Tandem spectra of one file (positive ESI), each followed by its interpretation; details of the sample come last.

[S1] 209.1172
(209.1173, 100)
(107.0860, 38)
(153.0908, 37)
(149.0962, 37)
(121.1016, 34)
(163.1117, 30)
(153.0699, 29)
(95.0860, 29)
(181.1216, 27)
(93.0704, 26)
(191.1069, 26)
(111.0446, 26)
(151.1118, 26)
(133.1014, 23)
The ion is C12H17O3+. Estimated probability 0.99. Retention 9.1 min.
Peak assignments: 93.0704: C7H9+; 95.0860: C7H11+; 107.0860: C8H11+; 111.0446: C6H7O2+; 121.1016: C9H13+; 133.1014: C10H13+; 149.0962: C10H13O+; 151.1118: C10H15O+; 153.0908: C9H13O2+; 163.1117: C11H15O+; 191.1069: C12H15O2+; 209.1173: precursor

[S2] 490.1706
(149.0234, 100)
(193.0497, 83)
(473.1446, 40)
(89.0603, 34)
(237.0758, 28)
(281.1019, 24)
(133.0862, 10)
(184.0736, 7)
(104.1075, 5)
Likely formula C24H24O10 ([M+NH4]+, ion C24H28NO10+). Class: Carboxylic acids and derivatives. Estimated probability 0.97. Retention 9.1 min.
Peak assignments: 89.0603: C4H9O2+; 133.0862: C6H13O3+; 149.0234: C8H5O3+; 193.0497: C10H9O4+; 237.0758: C12H13O5+; 281.1019: C14H17O6+; 473.1446: C24H25O10+
Chance of each structure for C24H24O10 [M+NH4]+: O=C1OCCOCCOC(=O)c2ccccc2C(=O)OCCOCCOC(=O)c2ccccc21 (30%); O=C1OCCOCCOC(=O)c2ccc(cc2)C(=O)OCCOCCOC(=O)c2ccc1cc2 (24%); other (46%)

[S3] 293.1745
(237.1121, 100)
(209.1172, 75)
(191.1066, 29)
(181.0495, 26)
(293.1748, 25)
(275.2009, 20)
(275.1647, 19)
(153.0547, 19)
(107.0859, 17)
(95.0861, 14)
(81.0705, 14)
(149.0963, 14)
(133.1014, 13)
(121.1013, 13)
The ion is C17H25O4+. Estimated probability 0.98. Retention 9.1 min.
Peak assignments: 81.0705: C6H9+; 95.0861: C7H11+; 107.0859: C8H11+; 121.1013: C9H13+; 133.1014: C10H13+; 149.0963: C10H13O+; 153.0547: C8H9O3+; 181.0495: C9H9O4+; 191.1066: C12H15O2+; 209.1172: C12H17O3+; 237.1121: C13H17O4+; 275.1647: C17H23O3+; 293.1748: precursor

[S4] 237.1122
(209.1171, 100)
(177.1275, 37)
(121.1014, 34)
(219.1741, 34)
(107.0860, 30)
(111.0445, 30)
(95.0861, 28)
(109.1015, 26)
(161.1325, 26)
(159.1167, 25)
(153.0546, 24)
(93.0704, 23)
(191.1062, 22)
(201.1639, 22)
The ion is C13H17O4+. May be an in-source fragment. Estimated probability 0.97. Retention 9.2 min.
Peak assignments: 93.0704: C7H9+; 95.0861: C7H11+; 107.0860: C8H11+; 109.1015: C8H13+; 111.0445: C6H7O2+; 121.1014: C9H13+; 153.0546: C8H9O3+; 159.1167: C12H15+; 209.1171: C12H17O3+

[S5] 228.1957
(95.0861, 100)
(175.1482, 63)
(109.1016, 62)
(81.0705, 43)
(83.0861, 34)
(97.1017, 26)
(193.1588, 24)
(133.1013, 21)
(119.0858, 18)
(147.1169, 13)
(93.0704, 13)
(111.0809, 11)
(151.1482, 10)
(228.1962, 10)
The ion is C13H26NO2+. Class: Fatty Acyls. Estimated probability 1.00. Retention 9.2 min.
Peak assignments: 81.0705: C6H9+; 83.0861: C6H11+; 93.0704: C7H9+; 95.0861: C7H11+; 97.1017: C7H13+; 109.1016: C8H13+; 111.0809: C7H11O+; 119.0858: C9H11+; 133.1013: C10H13+; 147.1169: C11H15+; 151.1482: C11H19+; 175.1482: C13H19+; 193.1588: C13H21O+; 228.1962: precursor

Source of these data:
Source given for the study: environmental samples
Acquired on: Q Exactive
Preparation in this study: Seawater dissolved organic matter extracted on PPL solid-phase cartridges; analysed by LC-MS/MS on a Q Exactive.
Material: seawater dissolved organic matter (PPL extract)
Setting: coastal survey (MBHUI)
Extract: PPL solid phase extraction
Title: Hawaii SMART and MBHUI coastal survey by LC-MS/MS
Tags: DOM, Hawaii, Non-targeted LC-MS/MS
Repository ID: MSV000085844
